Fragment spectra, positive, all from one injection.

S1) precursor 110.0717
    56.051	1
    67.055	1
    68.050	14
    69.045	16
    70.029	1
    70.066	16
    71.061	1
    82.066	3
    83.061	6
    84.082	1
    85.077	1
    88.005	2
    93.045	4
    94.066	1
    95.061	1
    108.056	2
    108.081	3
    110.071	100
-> Ion formula C5H8N3+; adduct and structure open. (p = 1.00). Retention 5.2 min.
Fragment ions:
110.071: precursor
93.045: C5H5N2+ (loss of NH3)
83.061: C4H7N2+ (loss of HCN)
71.061: C3H7N2+ (loss of C2HN)
70.066: C4H8N+ (loss of CN2)
69.045: C3H5N2+ (loss of C2H3N)
68.050: C4H6N+ (loss of CH2N2)

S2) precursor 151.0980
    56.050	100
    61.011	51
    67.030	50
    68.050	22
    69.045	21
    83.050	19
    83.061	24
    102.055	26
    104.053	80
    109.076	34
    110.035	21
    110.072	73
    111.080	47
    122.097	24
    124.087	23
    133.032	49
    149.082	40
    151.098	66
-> Ion formula C7H11N4+; adduct and structure open. (p = 0.92). Retention 5.2 min.
Fragment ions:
151.098: precursor
124.087: C6H10N3+ (loss of HCN)
110.072: C5H8N3+ (loss of C2H3N)
109.076: C6H9N2+ (loss of CH2N2)
83.061: C4H7N2+ (loss of C3H4N2)
69.045: C3H5N2+ (loss of C4H6N2)
68.050: C4H6N+ (loss of C3H5N3)
67.030: C3H3N2+ (loss of C4H8N2)
56.050: C3H6N+ (loss of C4H5N3)

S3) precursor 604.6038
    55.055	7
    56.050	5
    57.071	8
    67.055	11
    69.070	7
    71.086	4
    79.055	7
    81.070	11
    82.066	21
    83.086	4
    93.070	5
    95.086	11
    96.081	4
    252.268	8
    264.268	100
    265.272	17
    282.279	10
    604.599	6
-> Cer 18:1;O2/22:0, C40H79NO3, [M+H-H2O]+; ceramide by its class-specific fragments. Retention 5.2 min.
Fragment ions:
604.599: precursor
282.279: C18H36NO+
264.268: C18H34N+
252.268: C17H34N+
96.081: C6H10N+
95.086: C7H11+
93.070: C7H9+
83.086: C6H11+
82.066: C5H8N+
81.070: C6H9+
79.055: C6H7+
71.086: C5H11+
69.070: C5H9+
67.055: C5H7+
57.071: C4H9+
56.050: C3H6N+
55.055: C4H7+

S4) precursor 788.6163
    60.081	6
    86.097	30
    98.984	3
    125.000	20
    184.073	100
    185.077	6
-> PC 36:1, C44H86NO8P, [M+H]+; phosphatidylcholine by its class-specific fragments. Retention 5.3 min.
Fragment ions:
184.073: C5H15NO4P+
125.000: C2H6O4P+
86.097: C5H12N+
60.081: C3H10N+

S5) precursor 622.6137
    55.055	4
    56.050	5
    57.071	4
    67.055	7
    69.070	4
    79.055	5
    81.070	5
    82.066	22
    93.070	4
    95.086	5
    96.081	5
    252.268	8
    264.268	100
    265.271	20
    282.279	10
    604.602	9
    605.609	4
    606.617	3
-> Lipid: Cer 18:1;O2/22:0 (C40H79NO3, [M+H]+). Retention 5.2 min.
Fragment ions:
604.602: C40H78NO2+ (loss of H2O)
282.279: C18H36NO+
264.268: C18H34N+
252.268: C17H34N+
96.081: C6H10N+
95.086: C7H11+
93.070: C7H9+
82.066: C5H8N+
81.070: C6H9+
79.055: C6H7+
67.055: C5H7+
57.071: C4H9+
56.050: C3H6N+
55.055: C4H7+

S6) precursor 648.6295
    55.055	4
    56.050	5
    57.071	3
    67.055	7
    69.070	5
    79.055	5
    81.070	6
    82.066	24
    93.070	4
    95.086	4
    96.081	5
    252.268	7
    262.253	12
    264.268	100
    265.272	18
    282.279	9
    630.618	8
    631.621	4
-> Fragments are those of a ceramide. Mass fits Cer 18:1;O2/24:1, C42H81NO3, as [M+H]+. Retention 5.3 min.
Fragment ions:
630.618: C42H80NO2+ (loss of H2O)
282.279: C18H36NO+
264.268: C18H34N+
262.253: C18H32N+
252.268: C17H34N+
96.081: C6H10N+
95.086: C7H11+
93.070: C7H9+
82.066: C5H8N+
81.070: C6H9+
79.055: C6H7+
69.070: C5H9+
67.055: C5H7+
56.050: C3H6N+
55.055: C4H7+

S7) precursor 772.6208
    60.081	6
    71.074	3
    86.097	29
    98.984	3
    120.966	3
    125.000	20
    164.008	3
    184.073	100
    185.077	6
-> Level 3: PC O-36:2 | C44H86NO7P | [M+H]+. Retention 5.2 min.
Fragment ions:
184.073: C5H15NO4P+
125.000: C2H6O4P+
86.097: C5H12N+
60.081: C3H10N+

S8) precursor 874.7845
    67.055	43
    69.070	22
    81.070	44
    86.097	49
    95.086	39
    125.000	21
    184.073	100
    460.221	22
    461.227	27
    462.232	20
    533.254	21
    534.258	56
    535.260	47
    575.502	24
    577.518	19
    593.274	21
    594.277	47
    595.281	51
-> The ion is best explained as C55H104NO6+. Retention 5.2 min.
Fragment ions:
577.518: C37H69O4+
575.502: C37H67O4+
184.073: C9H12O4+•
95.086: C7H11+
86.097: C5H12N+
81.070: C6H9+
69.070: C5H9+
67.055: C5H7+

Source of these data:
Sample origin: Mus musculus
Instrument: Q Exactive Plus
Health: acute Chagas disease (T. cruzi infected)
Treatment: benznidazole
Intestine segment position: B
Time: 10 days of treatment
Material: large intestine tissue
Project: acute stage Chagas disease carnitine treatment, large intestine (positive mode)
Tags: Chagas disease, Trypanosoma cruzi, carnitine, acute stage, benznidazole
